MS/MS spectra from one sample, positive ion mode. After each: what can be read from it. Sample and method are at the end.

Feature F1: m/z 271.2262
113.096/100 (C7H13O+), 85.101/84 (C6H13+), 95.085/66 (C7H11+), 81.070/47 (C6H9+), 69.070/45 (C5H9+), 109.101/44 (C8H13+), 57.070/42 (C4H9+), 97.101/42 (C7H13+), 83.086/38 (C6H11+), 107.086/32 (C8H11+), 217.195/31 (C16H25+ (3 H2O lost)), 123.117/27 (C9H15+), 111.117/24 (C8H15+), 121.101/24 (C9H13+), 133.101/22 (C10H13+), 161.132/21, 147.117/20 (C11H15+), 119.086/19 (C9H11+), 235.205/19 (C16H27O+ (2 H2O lost)), 67.055/19 (C5H7+), 135.117/17 (C10H15+), 137.133/15 (C10H17+)
Call: C16H31O3+; most likely C16H30O3 as [M+H]+. No structure assigned. tR 5.3 min.
Possible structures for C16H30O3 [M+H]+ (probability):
- 0.30 10-keto palmitic acid, CCCCCCC(=O)CCCCCCCCC(=O)O
- 0.70 none of these

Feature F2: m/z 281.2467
69.070/100 (C5H9+), 97.101/97 (C7H13+), 83.086/87 (C6H11+), 95.085/54 (C7H11+), 81.070/52 (C6H9+), 245.226/52 (C18H29+ (2 H2O lost)), 111.117/46 (C8H15+), 109.101/40 (C8H13+), 263.236/37 (C18H31O+ (H2O lost)), 55.055/35 (C4H7+), 57.070/34 (C4H9+), 133.101/30 (C10H13+), 147.117/30 (C11H15+), 161.132/25, 67.054/24 (C5H7+), 121.101/24 (C9H13+), 119.086/23 (C9H11+), 107.086/23 (C8H11+), 149.133/23 (C11H17+), 123.117/21 (C9H15+), 135.117/21 (C10H15+), 175.148/20
Call: The ion is C18H33O2+. Likely class: Fatty Acyls. tR 5.3 min.

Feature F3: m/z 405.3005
309.257/100 (C23H33+ (C2H8O4 lost)), 355.263/61 (C24H35O2+ (CH6O2 lost)), 145.101/47 (C11H13+), 373.273/31 (C24H37O3+ (CH4O lost)), 310.260/29, 337.252/26 (C24H33O+ (CH8O3 lost)), 369.279/22 (C25H37O2+ (2 H2O lost)), 149.132/19 (C11H17+), 215.179/18 (C16H23+), 356.266/18, 147.117/15 (C11H15+), 213.164/14 (C16H21+), 199.148/14 (C15H19+), 95.085/14 (C7H11+), 109.101/12 (C8H13+), 107.085/12 (C8H11+), 159.117/12 (C12H15+), 201.164/11 (C15H21+), 81.070/11 (C6H9+), 338.255/10, 121.101/10 (C9H13+), 319.241/9 (C24H31+ (CH10O4 lost))
Call: [M+H]+ of methyl (3alpha)-3-hydroxy-12-oxocholan-24-oate (C25H40O4); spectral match. COC(=O)CCC(C)C1CCC2C3CCC4CC(O)CCC4(C)C3CC(=O)C12C Stereochemistry is not determined. tR 5.3 min.

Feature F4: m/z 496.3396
184.073/100 (C5H15NO4P+), 104.107/81 (C5H14NO+), 86.096/18 (C5H12N+), 496.340/9 (precursor), 125.000/6 (C2H6O4P+), 185.077/6, 105.110/5, 60.081/5 (C3H10N+), 478.329/4, 313.273/2, 479.333/1, 87.100/1
Call: [M+H]+ of LPC 16:0, C24H50NO7P (rule-based lipid annotation). tR 5.3 min.

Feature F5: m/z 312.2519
294.242/100 (C18H32NO2+ (H2O lost)), 312.252/74 (precursor), 83.086/56 (C6H11+), 95.085/56 (C7H11+), 69.070/55 (C5H9+), 81.070/52 (C6H9+), 97.101/48 (C7H13+), 55.055/45 (C4H7+), 109.101/41 (C8H13+), 67.054/37 (C5H7+), 185.096/36, 57.070/32 (C4H9+), 125.096/31 (C8H13O+), 270.242/29 (C16H32NO2+ (C2H2O lost)), 71.086/26 (C5H11+), 60.045/24 (C2H6NO+), 295.249/22, 107.086/22 (C8H11+), 93.070/20 (C7H9+), 142.159/20 (C9H20N+), 121.101/18 (C9H13+), 135.117/18 (C10H15+)
Call: The ion is C18H34NO3+. tR 5.3 min.

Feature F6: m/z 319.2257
71.086/100 (C5H11+), 99.080/62 (C6H11O+), 119.086/38 (C9H11+), 151.112/35 (C10H15O+), 91.054/32 (C7H7+), 117.070/31 (C9H9+), 81.070/30 (C6H9+), 93.070/27 (C7H9+), 169.101/26 (C13H13+), 105.070/25 (C8H9+), 67.054/23 (C5H7+), 145.101/22 (C11H13+), 95.085/22 (C7H11+), 185.133/22 (C14H17+), 187.112/22 (C13H15O+), 131.086/21 (C10H11+), 133.101/20 (C10H13+), 319.225/20 (precursor), 143.086/20 (C11H11+), 79.054/18 (C6H7+), 109.101/18 (C8H13+), 107.085/17 (C8H11+)
Call: The ion is C20H31O3+. tR 5.3 min.

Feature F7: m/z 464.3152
292.299/100 (C20H38N+), 310.309/63 (C20H40NO+), 149.096/56, 464.314/38 (precursor), 446.303/28 (C23H45NO5P+ (H2O lost)), 293.302/26, 95.085/18 (C7H11+), 311.313/18, 81.070/16 (C6H9+), 218.154/13, 155.010/11 (C3H8O5P+), 239.106/11, 150.099/10, 109.101/10 (C8H13+), 69.069/9, 98.984/9 (H4O4P+), 84.081/9 (C5H10N+), 447.298/7, 390.276/7 (C20H41NO4P+ (C3H6O2 lost)), 171.080/7, 67.054/7, 83.086/7 (C6H11+)
Call: C23H46NO6P, [M+H]+: LPE O-18:2 or an isomer (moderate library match). (ether lysophosphatidylethanolamine). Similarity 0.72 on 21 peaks. tR 5.3 min.

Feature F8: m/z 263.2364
263.236/100 (precursor), 95.085/90 (C7H11+), 81.070/86 (C6H9+), 109.101/64 (C8H13+), 245.226/63 (C18H29+ (H2O lost)), 67.055/46 (C5H7+), 123.117/29 (C9H15+), 121.101/27 (C9H13+), 133.101/23 (C10H13+), 147.117/21 (C11H15+), 149.133/20 (C11H17+), 135.117/19 (C10H15+), 161.132/19 (C12H17+), 93.070/19 (C7H9+), 107.086/18 (C8H11+), 246.229/17, 119.086/17 (C9H11+), 175.148/16 (C13H19+ (C5H12O lost)), 57.070/16 (C4H9+), 165.164/15 (C12H21+ (C6H10O lost)), 163.148/15 (C12H19+), 69.070/15 (C5H9+)
Call: The ion is C18H31O+. Likely class: Fatty Acyls. tR 5.3 min.

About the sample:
Organism: Mus musculus
Instrument: Q-Exactive
Preparation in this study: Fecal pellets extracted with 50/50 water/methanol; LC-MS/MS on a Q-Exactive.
Run details: material: feces; extract: 50/50 water/methanol; setting: In chamber; time: collection 13; cage: 1; treatment: intermittent hypoxia (IHH); medium: high-fat diet; latitude and longitude as deposited: 32.84 N, 117.26 W; dose: 8 weeks; genotype: LDLR knockout
Study: Mouse Fecal Metabolites
Tags: Mouse, Fecal, Feces
MassIVE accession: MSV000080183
